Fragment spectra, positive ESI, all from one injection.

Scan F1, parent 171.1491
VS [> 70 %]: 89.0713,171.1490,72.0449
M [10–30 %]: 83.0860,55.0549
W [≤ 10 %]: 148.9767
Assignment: Likely formula C9H18N2O ([M+H]+, ion C9H19N2O+). (p = 0.91). Observed at 1.4 min.
Fragment ions: 171.1490 = precursor | 89.0713 = C3H9N2O+ (C6H10 lost) | 83.0860 = C6H11+ (C3H8N2O lost) | 72.0449 = C3H6NO+ (C6H13N lost) | 55.0549 = C4H7+
Candidates for C9H18N2O [M+H]+, with the chance of each: 3-Cyclohexyl-1,1-dimethylurea, CN(C)C(=O)NC1CCCCC1: 0.28 | none of these: 0.72

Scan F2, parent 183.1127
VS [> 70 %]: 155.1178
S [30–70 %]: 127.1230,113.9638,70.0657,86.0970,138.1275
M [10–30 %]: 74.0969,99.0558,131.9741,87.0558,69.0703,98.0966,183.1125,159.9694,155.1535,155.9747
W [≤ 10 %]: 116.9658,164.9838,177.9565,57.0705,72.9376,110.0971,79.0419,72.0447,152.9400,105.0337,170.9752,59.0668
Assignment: The ion is C9H15N2O2+. (p = 0.97). Observed at 1.4 min.
Fragment ions: 183.1125 = precursor | 155.1178 = C8H15N2O+ (CO lost) | 127.1230 = C7H15N2+ (C2O2 lost) | 110.0971 = C7H12N+ (C2H3NO2 lost) | 105.0337 = C7H5O+ (C2H10N2O lost) | 99.0558 = C4H7N2O+ (C5H8O lost) | 98.0966 = C6H12N+ (C3H3NO2 lost) | 87.0558 = C3H7N2O+ (C6H8O lost) | 86.0970 = C5H12N+ (C4H3NO2 lost) | 74.0969 = C4H12N+ | 72.0447 = C3H6NO+ | 70.0657 = C4H8N+ | 69.0703 = C5H9+ | 57.0705 = C4H9+
Candidates for C9H14N2O2 [M+H]+, with the chance of each: Cyclo(dehydroala-Leu), C=C1NC(=O)C(CC(C)C)NC1=O: 0.22 | Cyclo-(dehydroAla-Ile), C=C1NC(=O)C(C(C)CC)NC1=O: 0.04 | none of these: 0.74

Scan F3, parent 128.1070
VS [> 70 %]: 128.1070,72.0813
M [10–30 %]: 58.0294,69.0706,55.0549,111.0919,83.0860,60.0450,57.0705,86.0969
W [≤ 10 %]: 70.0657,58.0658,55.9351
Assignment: The ion is C7H14NO+. (p = 0.97). Observed at 1.4 min.
Fragment ions: 128.1070 = precursor | 86.0969 = C5H12N+ (C2H2O lost) | 83.0860 = C6H11+ (CH3NO lost) | 72.0813 = C4H10N+ (C3H4O lost) | 70.0657 = C4H8N+ (C3H6O lost) | 69.0706 = C5H9+ (C2H5NO lost) | 60.0450 = C2H6NO+ (C5H8 lost) | 58.0658 = C3H8N+ (C4H6O lost) | 58.0294 = C2H4NO+ (C5H10 lost) | 57.0705 = C4H9+ (C3H5NO lost) | 55.0549 = C4H7+ (C3H7NO lost)

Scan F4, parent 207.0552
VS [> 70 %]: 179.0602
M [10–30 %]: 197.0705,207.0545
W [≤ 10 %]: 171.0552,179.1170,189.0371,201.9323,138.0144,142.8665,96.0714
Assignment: phenazine-1-carboxylic acid, O=C(O)c1cccc2nc3ccccc3nc12; C13H8N2O2, [M+H-H2O]+. No standard was run. (p = 0.96). Observed at 1.4 min.
Fragment ions: 207.0545 = precursor | 179.0602 = C12H7N2+ (CO lost)
Candidates for C13H8N2O2 [M+H-H2O]+, with the chance of each: phenazine-1-carboxylic acid, O=C(O)c1cccc2nc3ccccc3nc12: 0.96 | none of these: 0.04

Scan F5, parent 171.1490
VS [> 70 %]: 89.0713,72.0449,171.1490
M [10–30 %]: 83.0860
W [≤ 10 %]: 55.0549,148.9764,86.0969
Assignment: Likely formula C9H18N2O ([M+H]+, ion C9H19N2O+). (p = 0.91). Observed at 1.4 min.
Fragment ions: 171.1490 = precursor | 89.0713 = C3H9N2O+ (C6H10 lost) | 83.0860 = C6H11+ (C3H8N2O lost) | 72.0449 = C3H6NO+ (C6H13N lost) | 55.0549 = C4H7+
Candidates for C9H18N2O [M+H]+, with the chance of each: 3-Cyclohexyl-1,1-dimethylurea, CN(C)C(=O)NC1CCCCC1: 0.28 | none of these: 0.72

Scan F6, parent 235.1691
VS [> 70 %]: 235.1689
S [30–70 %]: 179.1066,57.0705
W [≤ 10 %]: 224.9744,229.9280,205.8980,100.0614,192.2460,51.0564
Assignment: Likely formula C15H22O2 ([M+H]+, ion C15H23O2+). (p = 0.98). Observed at 1.4 min.
Fragment ions: 235.1689 = precursor | 179.1066 = C11H15O2+ (C4H8 lost) | 57.0705 = C4H9+
Candidates for C15H22O2 [M+H]+, with the chance of each: 3,5-Ditert-butyl-4-hydroxybenzaldehyde, CC(C)(C)c1cc(C=O)cc(C(C)(C)C)c1O: 0.34 | 3,5-Di-tert-butylsalicylaldehyde, CC(C)(C)c1cc(C=O)c(O)c(C(C)(C)C)c1: 0.08 | 1-(4-butoxyphenyl)pentan-1-one, CCCCOc1ccc(C(=O)CCCC)cc1: 0.05 | none of these: 0.53

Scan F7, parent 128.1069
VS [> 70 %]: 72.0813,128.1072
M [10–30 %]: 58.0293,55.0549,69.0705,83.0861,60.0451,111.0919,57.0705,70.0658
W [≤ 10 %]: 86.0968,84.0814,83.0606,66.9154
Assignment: The ion is C7H14NO+. (p = 0.97). Observed at 1.5 min.
Fragment ions: 128.1072 = precursor | 86.0968 = C5H12N+ (C2H2O lost) | 84.0814 = C5H10N+ (C2H4O lost) | 83.0861 = C6H11+ (CH3NO lost) | 72.0813 = C4H10N+ (C3H4O lost) | 70.0658 = C4H8N+ (C3H6O lost) | 69.0705 = C5H9+ (C2H5NO lost) | 60.0451 = C2H6NO+ (C5H8 lost) | 58.0293 = C2H4NO+ (C5H10 lost) | 57.0705 = C4H9+ (C3H5NO lost) | 55.0549 = C4H7+ (C3H7NO lost)

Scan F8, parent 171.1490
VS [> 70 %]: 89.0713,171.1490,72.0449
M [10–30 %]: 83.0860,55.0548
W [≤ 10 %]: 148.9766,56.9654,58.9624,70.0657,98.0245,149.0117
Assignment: Likely formula C9H18N2O ([M+H]+, ion C9H19N2O+). (p = 0.91). Observed at 1.5 min.
Fragment ions: 171.1490 = precursor | 89.0713 = C3H9N2O+ (C6H10 lost) | 83.0860 = C6H11+ (C3H8N2O lost) | 72.0449 = C3H6NO+ (C6H13N lost) | 55.0548 = C4H7+
Candidates for C9H18N2O [M+H]+, with the chance of each: 3-Cyclohexyl-1,1-dimethylurea, CN(C)C(=O)NC1CCCCC1: 0.28 | none of these: 0.72

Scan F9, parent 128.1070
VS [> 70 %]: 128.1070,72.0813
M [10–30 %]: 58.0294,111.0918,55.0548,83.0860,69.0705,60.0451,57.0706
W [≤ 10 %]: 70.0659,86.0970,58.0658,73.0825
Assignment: The ion is C7H14NO+. (p = 0.97). Observed at 1.6 min.
Fragment ions: 128.1070 = precursor | 86.0970 = C5H12N+ (C2H2O lost) | 83.0860 = C6H11+ (CH3NO lost) | 72.0813 = C4H10N+ (C3H4O lost) | 70.0659 = C4H8N+ (C3H6O lost) | 69.0705 = C5H9+ (C2H5NO lost) | 60.0451 = C2H6NO+ (C5H8 lost) | 58.0658 = C3H8N+ (C4H6O lost) | 58.0294 = C2H4NO+ (C5H10 lost) | 57.0706 = C4H9+ (C3H5NO lost) | 55.0548 = C4H7+ (C3H7NO lost)

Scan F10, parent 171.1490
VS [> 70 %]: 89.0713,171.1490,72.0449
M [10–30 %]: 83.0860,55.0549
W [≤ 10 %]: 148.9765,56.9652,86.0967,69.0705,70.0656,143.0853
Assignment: Likely formula C9H18N2O ([M+H]+, ion C9H19N2O+). (p = 0.91). Observed at 1.6 min.
Fragment ions: 171.1490 = precursor | 89.0713 = C3H9N2O+ (C6H10 lost) | 83.0860 = C6H11+ (C3H8N2O lost) | 72.0449 = C3H6NO+ (C6H13N lost) | 55.0549 = C4H7+
Candidates for C9H18N2O [M+H]+, with the chance of each: 3-Cyclohexyl-1,1-dimethylurea, CN(C)C(=O)NC1CCCCC1: 0.28 | none of these: 0.72

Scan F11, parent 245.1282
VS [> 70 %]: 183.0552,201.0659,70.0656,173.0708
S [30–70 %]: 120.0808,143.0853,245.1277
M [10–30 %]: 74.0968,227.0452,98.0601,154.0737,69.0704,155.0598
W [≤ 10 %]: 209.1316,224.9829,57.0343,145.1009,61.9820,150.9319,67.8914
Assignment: The ion is C14H17N2O2+. Class: Carboxylic acids and derivatives. (p = 1.00). Observed at 1.6 min.
Fragment ions: 245.1277 = precursor | 201.0659 = C11H9N2O2+ (C3H8 lost) | 183.0552 = C11H7N2O+ (C3H10O lost) | 173.0708 = C10H9N2O+ (C4H8O lost) | 155.0598 = C10H7N2+ (C4H10O2 lost) | 154.0737 = C7H10N2O2+• | 145.1009 = C11H13+ | 143.0853 = C11H11+ | 120.0808 = C8H10N+ | 98.0601 = C5H8NO+ | 74.0968 = C4H12N+ | 70.0656 = C4H8N+ | 69.0704 = C5H9+ | 57.0343 = C3H5O+

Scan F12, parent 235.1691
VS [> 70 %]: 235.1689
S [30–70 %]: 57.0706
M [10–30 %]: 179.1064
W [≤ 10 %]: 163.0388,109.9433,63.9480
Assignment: Likely formula C15H22O2 ([M+H]+, ion C15H23O2+). (p = 0.92). Observed at 1.6 min.
Fragment ions: 235.1689 = precursor | 179.1064 = C11H15O2+ (C4H8 lost) | 57.0706 = C4H9+
Candidates for C15H22O2 [M+H]+, with the chance of each: 3,5-Ditert-butyl-4-hydroxybenzaldehyde, CC(C)(C)c1cc(C=O)cc(C(C)(C)C)c1O: 0.37 | 3,5-Di-tert-butylsalicylaldehyde, CC(C)(C)c1cc(C=O)c(O)c(C(C)(C)C)c1: 0.04 | none of these: 0.59

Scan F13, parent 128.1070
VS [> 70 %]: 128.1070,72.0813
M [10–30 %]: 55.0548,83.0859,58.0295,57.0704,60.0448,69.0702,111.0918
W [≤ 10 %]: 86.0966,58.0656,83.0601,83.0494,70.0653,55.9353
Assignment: The ion is C7H14NO+. (p = 0.97). Observed at 1.7 min.
Fragment ions: 128.1070 = precursor | 86.0966 = C5H12N+ (C2H2O lost) | 83.0859 = C6H11+ (CH3NO lost) | 83.0494 = C5H7O+ (C2H7N lost) | 72.0813 = C4H10N+ (C3H4O lost) | 70.0653 = C4H8N+ (C3H6O lost) | 69.0702 = C5H9+ (C2H5NO lost) | 60.0448 = C2H6NO+ (C5H8 lost) | 58.0656 = C3H8N+ (C4H6O lost) | 58.0295 = C2H4NO+ (C5H10 lost) | 57.0704 = C4H9+ (C3H5NO lost) | 55.0548 = C4H7+ (C3H7NO lost)

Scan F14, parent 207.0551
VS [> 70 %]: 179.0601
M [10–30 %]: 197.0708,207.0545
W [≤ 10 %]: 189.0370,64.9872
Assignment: phenazine-1-carboxylic acid, O=C(O)c1cccc2nc3ccccc3nc12; C13H8N2O2, [M+H-H2O]+. No standard was run. (p = 0.96). Observed at 1.7 min.
Fragment ions: 207.0545 = precursor | 179.0601 = C12H7N2+ (CO lost)
Candidates for C13H8N2O2 [M+H-H2O]+, with the chance of each: phenazine-1-carboxylic acid, O=C(O)c1cccc2nc3ccccc3nc12: 0.96 | none of these: 0.04

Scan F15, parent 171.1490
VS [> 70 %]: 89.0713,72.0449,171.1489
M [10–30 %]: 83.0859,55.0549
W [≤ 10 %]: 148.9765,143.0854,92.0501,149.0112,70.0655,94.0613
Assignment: Likely formula C9H18N2O ([M+H]+, ion C9H19N2O+). (p = 0.91). Observed at 1.7 min.
Fragment ions: 171.1489 = precursor | 89.0713 = C3H9N2O+ (C6H10 lost) | 83.0859 = C6H11+ (C3H8N2O lost) | 72.0449 = C3H6NO+ (C6H13N lost) | 55.0549 = C4H7+
Candidates for C9H18N2O [M+H]+, with the chance of each: 3-Cyclohexyl-1,1-dimethylurea, CN(C)C(=O)NC1CCCCC1: 0.28 | none of these: 0.72

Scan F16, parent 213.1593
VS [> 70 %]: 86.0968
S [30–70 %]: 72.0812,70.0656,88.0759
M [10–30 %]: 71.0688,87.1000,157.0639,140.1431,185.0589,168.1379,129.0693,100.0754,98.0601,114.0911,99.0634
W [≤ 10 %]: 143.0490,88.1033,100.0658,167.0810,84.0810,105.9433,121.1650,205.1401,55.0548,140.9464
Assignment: The ion is C11H21N2O2+. (p = 0.96). Observed at 1.7 min.
Fragment ions: 168.1379 = C10H18NO+ (CH3NO lost) | 140.1431 = C9H18N+ (C2H3NO2 lost) | 114.0911 = C6H12NO+ (C5H9NO lost) | 100.0754 = C5H10NO+ | 98.0601 = C5H8NO+ | 88.0759 = C4H10NO+ | 86.0968 = C5H12N+ | 84.0810 = C5H10N+ | 72.0812 = C4H10N+ | 70.0656 = C4H8N+ | 55.0548 = C4H7+

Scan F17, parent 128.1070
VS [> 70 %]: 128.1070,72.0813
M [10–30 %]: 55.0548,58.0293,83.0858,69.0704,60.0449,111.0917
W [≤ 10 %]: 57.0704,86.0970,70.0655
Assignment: The ion is C7H14NO+. (p = 0.97). Observed at 1.8 min.
Fragment ions: 128.1070 = precursor | 86.0970 = C5H12N+ (C2H2O lost) | 83.0858 = C6H11+ (CH3NO lost) | 72.0813 = C4H10N+ (C3H4O lost) | 70.0655 = C4H8N+ (C3H6O lost) | 69.0704 = C5H9+ (C2H5NO lost) | 60.0449 = C2H6NO+ (C5H8 lost) | 58.0293 = C2H4NO+ (C5H10 lost) | 57.0704 = C4H9+ (C3H5NO lost) | 55.0548 = C4H7+ (C3H7NO lost)

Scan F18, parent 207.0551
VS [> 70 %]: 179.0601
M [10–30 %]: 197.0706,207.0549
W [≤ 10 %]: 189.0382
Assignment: phenazine-1-carboxylic acid, O=C(O)c1cccc2nc3ccccc3nc12; C13H8N2O2, [M+H-H2O]+. No standard was run. (p = 0.96). Observed at 1.8 min.
Fragment ions: 207.0549 = precursor | 179.0601 = C12H7N2+ (CO lost)
Candidates for C13H8N2O2 [M+H-H2O]+, with the chance of each: phenazine-1-carboxylic acid, O=C(O)c1cccc2nc3ccccc3nc12: 0.96 | none of these: 0.04

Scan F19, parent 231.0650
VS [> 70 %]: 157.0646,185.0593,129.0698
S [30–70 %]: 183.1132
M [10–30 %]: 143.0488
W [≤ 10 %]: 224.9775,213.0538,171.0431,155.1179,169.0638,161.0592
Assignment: The ion is C13H11O4+. (p = 1.00). Observed at 1.8 min.
Fragment ions: 213.0538 = C13H9O3+ (H2O lost) | 185.0593 = C12H9O2+ (CH2O2 lost) | 161.0592 = C10H9O2+ (C3H2O2 lost) | 157.0646 = C11H9O+ (C2H2O3 lost) | 143.0488 = C10H7O+ (C3H4O3 lost) | 129.0698 = C10H9+
Candidates for C13H10O4 [M+H]+, with the chance of each: O=C1CCC2(O1)C(=O)c1ccccc1C1OC12: 0.10 | none of these: 0.90

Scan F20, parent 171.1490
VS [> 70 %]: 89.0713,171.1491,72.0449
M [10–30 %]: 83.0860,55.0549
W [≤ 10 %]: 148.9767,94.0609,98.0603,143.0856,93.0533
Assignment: Likely formula C9H18N2O ([M+H]+, ion C9H19N2O+). (p = 0.91). Observed at 1.8 min.
Fragment ions: 171.1491 = precursor | 89.0713 = C3H9N2O+ (C6H10 lost) | 83.0860 = C6H11+ (C3H8N2O lost) | 72.0449 = C3H6NO+ (C6H13N lost) | 55.0549 = C4H7+
Candidates for C9H18N2O [M+H]+, with the chance of each: 3-Cyclohexyl-1,1-dimethylurea, CN(C)C(=O)NC1CCCCC1: 0.28 | none of these: 0.72

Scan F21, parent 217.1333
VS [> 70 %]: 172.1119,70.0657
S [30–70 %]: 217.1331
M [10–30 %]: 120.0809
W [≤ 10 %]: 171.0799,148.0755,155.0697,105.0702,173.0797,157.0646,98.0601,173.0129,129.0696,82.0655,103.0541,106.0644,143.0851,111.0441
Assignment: The ion is C13H17N2O+. Possibly formed in the source. (p = 1.00). Observed at 1.8 min.
Fragment ions: 217.1331 = precursor | 172.1119 = C12H14N+ (CH3NO lost) | 171.0799 = C12H11O+ (CH6N2 lost) | 157.0646 = C11H9O+ (C2H8N2 lost) | 148.0755 = C9H10NO+ (C4H7N lost) | 120.0809 = C8H10N+ (C5H7NO lost) | 105.0702 = C8H9+ | 98.0601 = C5H8NO+ | 70.0657 = C4H8N+

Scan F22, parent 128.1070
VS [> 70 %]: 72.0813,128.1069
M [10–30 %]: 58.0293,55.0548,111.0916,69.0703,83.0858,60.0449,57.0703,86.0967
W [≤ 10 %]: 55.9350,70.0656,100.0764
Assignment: The ion is C7H14NO+. (p = 0.97). Observed at 1.9 min.
Fragment ions: 128.1069 = precursor | 100.0764 = C5H10NO+ (C2H4 lost) | 86.0967 = C5H12N+ (C2H2O lost) | 83.0858 = C6H11+ (CH3NO lost) | 72.0813 = C4H10N+ (C3H4O lost) | 70.0656 = C4H8N+ (C3H6O lost) | 69.0703 = C5H9+ (C2H5NO lost) | 60.0449 = C2H6NO+ (C5H8 lost) | 58.0293 = C2H4NO+ (C5H10 lost) | 57.0703 = C4H9+ (C3H5NO lost) | 55.0548 = C4H7+ (C3H7NO lost)

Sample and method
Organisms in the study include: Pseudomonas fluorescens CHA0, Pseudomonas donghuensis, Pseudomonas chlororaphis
MS platform: Q Exactive HF
Preparation in this study: Dichloromethane extraction of bacterial cultures; Q Exactive HF LC-MS/MS.
Sample metadata: extract: dichloromethane
Title: Soil Pseudomonas - GAC signal identification
Tags: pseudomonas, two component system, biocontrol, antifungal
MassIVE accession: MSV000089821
